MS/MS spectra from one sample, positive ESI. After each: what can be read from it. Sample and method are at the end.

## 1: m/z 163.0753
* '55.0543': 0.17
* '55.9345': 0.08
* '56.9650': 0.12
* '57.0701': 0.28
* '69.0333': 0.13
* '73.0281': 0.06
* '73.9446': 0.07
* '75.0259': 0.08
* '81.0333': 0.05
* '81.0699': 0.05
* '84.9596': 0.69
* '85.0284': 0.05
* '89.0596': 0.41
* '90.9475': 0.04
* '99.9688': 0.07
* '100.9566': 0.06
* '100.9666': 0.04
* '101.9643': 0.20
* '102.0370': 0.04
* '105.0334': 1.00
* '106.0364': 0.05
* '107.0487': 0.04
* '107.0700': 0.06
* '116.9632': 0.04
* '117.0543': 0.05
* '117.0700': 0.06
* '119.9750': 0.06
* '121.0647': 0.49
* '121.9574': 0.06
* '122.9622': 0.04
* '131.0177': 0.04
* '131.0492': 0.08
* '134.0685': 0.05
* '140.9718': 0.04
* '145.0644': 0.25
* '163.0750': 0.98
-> Ion formula C10H11O2+; adduct and structure open. Possibly formed in the source. Eluted at 5.1 min.

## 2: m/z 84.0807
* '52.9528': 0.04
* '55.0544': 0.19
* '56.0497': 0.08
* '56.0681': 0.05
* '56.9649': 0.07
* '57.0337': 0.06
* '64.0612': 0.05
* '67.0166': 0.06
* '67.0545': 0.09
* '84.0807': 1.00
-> Ion formula C5H10N+; adduct and structure open. Eluted at 5.1 min.

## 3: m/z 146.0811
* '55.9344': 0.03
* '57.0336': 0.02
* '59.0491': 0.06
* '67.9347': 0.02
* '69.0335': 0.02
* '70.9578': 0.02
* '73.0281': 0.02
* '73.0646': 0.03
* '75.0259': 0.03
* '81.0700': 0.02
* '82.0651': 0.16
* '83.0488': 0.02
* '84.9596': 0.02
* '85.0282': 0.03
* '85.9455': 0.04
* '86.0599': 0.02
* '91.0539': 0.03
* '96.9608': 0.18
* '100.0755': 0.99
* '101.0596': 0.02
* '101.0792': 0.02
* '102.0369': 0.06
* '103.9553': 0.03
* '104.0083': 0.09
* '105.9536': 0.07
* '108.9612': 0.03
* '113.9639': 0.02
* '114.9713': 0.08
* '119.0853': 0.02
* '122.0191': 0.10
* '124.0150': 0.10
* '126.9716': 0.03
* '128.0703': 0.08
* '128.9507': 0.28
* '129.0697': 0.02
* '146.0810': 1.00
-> Ion C6H12NO3+, likely [M+H]+ of C6H11NO3; structure open. Eluted at 5.0 min.

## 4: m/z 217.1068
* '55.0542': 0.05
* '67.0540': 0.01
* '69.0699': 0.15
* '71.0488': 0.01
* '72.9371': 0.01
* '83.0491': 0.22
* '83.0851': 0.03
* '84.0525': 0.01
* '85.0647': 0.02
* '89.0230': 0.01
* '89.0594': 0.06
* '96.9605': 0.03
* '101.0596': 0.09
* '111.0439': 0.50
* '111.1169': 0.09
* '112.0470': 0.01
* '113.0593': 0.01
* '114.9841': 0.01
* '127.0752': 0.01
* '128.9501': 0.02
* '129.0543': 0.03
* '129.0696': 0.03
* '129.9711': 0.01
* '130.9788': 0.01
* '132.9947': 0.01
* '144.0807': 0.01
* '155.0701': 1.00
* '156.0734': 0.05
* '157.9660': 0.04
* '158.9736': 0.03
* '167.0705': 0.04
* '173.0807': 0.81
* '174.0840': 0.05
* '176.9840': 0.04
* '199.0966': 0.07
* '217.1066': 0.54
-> Ion formula C10H17O5+; adduct and structure open. Eluted at 5.2 min.

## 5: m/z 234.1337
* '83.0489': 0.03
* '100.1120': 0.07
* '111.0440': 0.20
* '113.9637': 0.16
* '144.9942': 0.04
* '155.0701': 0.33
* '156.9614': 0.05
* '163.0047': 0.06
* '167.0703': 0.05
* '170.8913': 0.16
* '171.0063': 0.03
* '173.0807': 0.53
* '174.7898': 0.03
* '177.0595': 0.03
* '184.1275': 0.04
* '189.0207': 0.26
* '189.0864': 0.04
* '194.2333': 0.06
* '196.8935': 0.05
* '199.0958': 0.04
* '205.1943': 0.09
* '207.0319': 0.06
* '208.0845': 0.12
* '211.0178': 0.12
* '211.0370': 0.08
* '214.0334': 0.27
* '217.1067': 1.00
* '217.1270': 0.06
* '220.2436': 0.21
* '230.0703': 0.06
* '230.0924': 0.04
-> Ion formula C10H20NO5+; adduct and structure open. Eluted at 5.2 min.

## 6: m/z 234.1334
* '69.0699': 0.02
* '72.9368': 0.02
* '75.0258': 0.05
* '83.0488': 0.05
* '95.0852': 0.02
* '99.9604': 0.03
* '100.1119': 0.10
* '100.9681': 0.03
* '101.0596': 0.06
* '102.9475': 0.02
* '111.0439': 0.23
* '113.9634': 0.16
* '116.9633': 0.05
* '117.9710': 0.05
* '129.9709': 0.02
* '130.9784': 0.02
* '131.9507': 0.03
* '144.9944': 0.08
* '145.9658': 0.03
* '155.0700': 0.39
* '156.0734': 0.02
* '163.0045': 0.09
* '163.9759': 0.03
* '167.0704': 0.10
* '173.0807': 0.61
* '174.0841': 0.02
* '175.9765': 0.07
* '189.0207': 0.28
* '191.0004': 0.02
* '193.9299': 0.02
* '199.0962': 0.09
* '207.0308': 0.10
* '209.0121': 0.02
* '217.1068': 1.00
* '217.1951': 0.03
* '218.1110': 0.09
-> Ion formula C10H20NO5+; adduct and structure open. Eluted at 5.3 min.

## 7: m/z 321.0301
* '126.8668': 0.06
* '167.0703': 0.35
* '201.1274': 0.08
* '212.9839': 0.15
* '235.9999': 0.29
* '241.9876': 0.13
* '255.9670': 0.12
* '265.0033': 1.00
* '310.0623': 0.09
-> Unassigned. Eluted at 5.2 min.

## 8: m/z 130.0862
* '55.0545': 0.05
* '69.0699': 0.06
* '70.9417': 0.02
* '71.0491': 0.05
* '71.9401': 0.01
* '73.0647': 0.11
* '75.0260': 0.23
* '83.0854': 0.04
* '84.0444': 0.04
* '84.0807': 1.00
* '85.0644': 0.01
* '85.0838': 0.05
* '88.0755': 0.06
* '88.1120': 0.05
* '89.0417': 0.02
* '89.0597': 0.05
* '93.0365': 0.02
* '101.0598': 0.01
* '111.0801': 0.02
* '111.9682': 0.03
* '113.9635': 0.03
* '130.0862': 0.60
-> Ion C6H12NO2+, likely [M+H]+ of C6H11NO2; structure open. Eluted at 5.1 min.

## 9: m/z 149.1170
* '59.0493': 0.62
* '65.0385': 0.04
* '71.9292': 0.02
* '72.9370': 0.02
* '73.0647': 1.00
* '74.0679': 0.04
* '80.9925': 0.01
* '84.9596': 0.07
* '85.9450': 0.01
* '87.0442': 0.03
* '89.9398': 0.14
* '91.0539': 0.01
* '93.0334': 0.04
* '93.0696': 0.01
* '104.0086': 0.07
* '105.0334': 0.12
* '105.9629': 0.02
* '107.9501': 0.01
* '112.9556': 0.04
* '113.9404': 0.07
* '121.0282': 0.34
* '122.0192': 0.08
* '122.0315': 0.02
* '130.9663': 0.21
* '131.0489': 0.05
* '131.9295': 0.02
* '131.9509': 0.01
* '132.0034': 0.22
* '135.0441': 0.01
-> Ion C7H17O3+, likely [M+H]+ of C7H16O3; structure open. Eluted at 5.2 min.

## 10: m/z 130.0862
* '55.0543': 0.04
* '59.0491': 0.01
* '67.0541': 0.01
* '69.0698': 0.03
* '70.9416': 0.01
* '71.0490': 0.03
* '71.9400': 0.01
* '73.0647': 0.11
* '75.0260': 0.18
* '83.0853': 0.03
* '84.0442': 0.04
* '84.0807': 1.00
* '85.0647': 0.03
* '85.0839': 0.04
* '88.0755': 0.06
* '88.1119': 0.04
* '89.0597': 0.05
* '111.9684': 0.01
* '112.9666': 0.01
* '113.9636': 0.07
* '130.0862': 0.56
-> Ion C6H12NO2+, likely [M+H]+ of C6H11NO2; structure open. Eluted at 5.3 min.

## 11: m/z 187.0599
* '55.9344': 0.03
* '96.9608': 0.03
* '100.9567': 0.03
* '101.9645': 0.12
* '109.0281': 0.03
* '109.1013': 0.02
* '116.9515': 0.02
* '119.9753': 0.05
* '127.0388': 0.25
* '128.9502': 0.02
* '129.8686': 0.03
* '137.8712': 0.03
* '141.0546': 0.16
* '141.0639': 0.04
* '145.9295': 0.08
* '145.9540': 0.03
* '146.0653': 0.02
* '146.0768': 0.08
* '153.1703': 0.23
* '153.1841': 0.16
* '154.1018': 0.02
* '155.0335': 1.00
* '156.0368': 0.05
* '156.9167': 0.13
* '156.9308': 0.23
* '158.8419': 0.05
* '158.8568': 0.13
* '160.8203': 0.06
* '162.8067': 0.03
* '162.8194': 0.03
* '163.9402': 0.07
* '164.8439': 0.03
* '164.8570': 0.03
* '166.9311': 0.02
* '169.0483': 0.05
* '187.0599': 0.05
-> Ion C8H11O5+, likely [M+H]+ of C8H10O5; structure open. Eluted at 5.1 min.
Ranked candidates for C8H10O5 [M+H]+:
- methyl 2-(3-methoxy-5-oxo-2H-furan-2-yl)acetate, COC(=O)CC1OC(=O)C=C1OC 0.32
- methyl 5-hydroxy-4,5-dimethyl-2-oxofuran-3-carboxylate, COC(=O)C1=C(C)C(C)(O)OC1=O 0.04
- something else 0.64

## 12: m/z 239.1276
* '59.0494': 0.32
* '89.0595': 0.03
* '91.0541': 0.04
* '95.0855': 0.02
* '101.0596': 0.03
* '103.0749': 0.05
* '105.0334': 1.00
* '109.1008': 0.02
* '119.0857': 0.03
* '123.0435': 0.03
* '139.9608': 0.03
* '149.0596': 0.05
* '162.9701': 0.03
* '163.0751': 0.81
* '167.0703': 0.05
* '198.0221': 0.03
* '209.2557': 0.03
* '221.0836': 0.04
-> Ion C13H19O4+, likely [M+H]+ of C13H18O4; structure open. Eluted at 5.1 min.
Ranked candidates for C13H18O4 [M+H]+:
- 2-[2-(2-methoxyethoxy)ethoxy]-1-phenylethanone, COCCOCCOCC(=O)c1ccccc1 0.14
- 1-(2-hydroxypropoxy)propan-2-yl benzoate, CC(O)COCC(C)OC(=O)c1ccccc1 0.09
- something else 0.77

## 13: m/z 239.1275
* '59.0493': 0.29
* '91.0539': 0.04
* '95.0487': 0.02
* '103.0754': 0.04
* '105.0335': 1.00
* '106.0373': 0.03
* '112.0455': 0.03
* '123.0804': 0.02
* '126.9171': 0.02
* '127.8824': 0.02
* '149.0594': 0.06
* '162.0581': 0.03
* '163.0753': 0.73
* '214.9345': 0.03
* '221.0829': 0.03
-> Ion C13H19O4+, likely [M+H]+ of C13H18O4; structure open. Eluted at 5.3 min.
Ranked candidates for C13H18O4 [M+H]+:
- 2-[2-(2-methoxyethoxy)ethoxy]-1-phenylethanone, COCCOCCOCC(=O)c1ccccc1 0.14
- 1-(2-hydroxypropoxy)propan-2-yl benzoate, CC(O)COCC(C)OC(=O)c1ccccc1 0.09
- something else 0.77

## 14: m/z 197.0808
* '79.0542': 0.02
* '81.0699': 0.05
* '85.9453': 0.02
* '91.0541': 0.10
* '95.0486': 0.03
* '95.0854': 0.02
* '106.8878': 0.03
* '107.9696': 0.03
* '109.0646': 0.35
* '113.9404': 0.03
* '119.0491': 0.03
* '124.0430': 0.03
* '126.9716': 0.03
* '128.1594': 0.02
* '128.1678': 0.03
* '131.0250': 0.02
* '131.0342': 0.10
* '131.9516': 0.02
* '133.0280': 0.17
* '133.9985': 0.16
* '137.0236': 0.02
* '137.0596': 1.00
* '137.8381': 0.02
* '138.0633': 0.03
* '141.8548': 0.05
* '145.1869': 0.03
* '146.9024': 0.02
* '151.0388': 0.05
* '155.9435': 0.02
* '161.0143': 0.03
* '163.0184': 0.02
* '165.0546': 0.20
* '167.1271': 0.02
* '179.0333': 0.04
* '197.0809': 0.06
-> Ion formula C10H13O4+; adduct and structure open. Eluted at 5.1 min.

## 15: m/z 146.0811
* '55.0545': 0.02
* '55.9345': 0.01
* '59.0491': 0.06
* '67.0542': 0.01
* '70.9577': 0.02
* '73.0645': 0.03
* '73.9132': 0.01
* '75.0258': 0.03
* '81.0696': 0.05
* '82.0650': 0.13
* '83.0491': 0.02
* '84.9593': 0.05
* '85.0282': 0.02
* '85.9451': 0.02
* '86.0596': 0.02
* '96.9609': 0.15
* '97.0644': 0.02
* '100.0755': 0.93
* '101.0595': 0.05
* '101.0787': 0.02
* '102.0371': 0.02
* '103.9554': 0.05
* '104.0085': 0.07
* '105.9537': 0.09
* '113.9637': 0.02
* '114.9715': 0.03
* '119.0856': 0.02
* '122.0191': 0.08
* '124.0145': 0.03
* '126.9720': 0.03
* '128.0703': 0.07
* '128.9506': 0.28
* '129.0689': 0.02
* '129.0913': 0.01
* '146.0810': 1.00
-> Ion C6H12NO3+, likely [M+H]+ of C6H11NO3; structure open. Eluted at 5.2 min.

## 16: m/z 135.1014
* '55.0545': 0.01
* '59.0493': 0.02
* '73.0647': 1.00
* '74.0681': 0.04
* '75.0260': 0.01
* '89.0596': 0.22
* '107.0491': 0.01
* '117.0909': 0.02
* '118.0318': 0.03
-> Ion formula C6H15O3+; adduct and structure open. Eluted at 5.3 min.

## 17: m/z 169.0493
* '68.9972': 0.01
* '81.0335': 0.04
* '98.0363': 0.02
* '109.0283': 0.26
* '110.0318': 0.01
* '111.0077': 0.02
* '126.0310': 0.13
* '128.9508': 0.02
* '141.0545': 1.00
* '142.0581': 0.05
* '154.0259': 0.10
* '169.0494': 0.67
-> Ion C8H9O4+, likely [M+H]+ of C8H8O4; structure open. Eluted at 5.2 min.
Ranked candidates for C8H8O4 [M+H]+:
- 2,6-Dimethoxyquinone, COC1=CC(=O)C=C(OC)C1=O 0.30
- 2,5-Dimethoxy-1,4-benzoquinone, COC1=CC(=O)C(OC)=CC1=O 0.17
- 4,5-dimethoxycyclohexa-3,5-diene-1,2-dione, COC1=CC(=O)C(=O)C=C1OC 0.09
- 3,5-dimethoxycyclohexa-3,5-diene-1,2-dione, COC1=CC(=O)C(=O)C(OC)=C1 0.05
- something else 0.39

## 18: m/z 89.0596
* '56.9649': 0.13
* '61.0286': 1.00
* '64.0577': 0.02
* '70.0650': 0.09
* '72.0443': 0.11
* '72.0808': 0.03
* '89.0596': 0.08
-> Ion formula C4H9O2+; adduct and structure open. Possibly formed in the source. Eluted at 5.1 min.

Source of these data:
Organisms in the study include: Aspergillaceae sp., Meruliaceae sp.
MS platform: Q Exactive Plus
Material: unwetted wood shavings
Extract: 50/50 methanol/water
Project: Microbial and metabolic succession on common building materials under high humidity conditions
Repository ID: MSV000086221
